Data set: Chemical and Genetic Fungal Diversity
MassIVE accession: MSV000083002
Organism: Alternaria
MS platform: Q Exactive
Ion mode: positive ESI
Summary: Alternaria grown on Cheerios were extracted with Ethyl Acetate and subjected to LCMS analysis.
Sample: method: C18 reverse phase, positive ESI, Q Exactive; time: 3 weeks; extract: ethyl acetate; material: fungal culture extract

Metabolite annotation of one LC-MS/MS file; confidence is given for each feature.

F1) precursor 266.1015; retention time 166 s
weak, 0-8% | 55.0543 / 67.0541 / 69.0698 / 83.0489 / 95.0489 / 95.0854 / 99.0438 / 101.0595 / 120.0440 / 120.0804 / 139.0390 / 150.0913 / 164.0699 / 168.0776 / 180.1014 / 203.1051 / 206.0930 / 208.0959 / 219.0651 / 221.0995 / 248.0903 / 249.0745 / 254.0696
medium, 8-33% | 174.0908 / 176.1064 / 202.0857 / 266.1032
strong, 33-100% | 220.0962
C13H16NO5+; most likely C13H15NO5 as [M+H]+. No structure assigned.
Possible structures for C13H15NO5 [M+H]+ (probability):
CC1(C)CC(=O)C2=C(C1)NC=C(C(=O)O)C2C(=O)O, p=0.13
none of these, p=0.87

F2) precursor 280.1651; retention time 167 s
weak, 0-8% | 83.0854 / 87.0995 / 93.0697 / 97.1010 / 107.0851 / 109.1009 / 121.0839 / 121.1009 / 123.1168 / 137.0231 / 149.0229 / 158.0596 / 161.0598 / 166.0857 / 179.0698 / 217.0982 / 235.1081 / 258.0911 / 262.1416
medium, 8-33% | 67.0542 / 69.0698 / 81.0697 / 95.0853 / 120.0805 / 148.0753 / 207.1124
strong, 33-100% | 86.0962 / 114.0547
Composition C14H22N3O3+; not identified further.

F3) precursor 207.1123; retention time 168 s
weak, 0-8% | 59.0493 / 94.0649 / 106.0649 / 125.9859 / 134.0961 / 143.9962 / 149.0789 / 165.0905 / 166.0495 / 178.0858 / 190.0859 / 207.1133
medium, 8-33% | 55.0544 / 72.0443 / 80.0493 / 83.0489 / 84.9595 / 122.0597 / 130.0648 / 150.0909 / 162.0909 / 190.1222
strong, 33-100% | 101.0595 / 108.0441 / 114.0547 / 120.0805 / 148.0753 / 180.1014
Tentative composition C11H15N2O2+. Possibly formed in the source. Co-elutes with F2, which gives this ion as a fragment: possibly formed in the source.
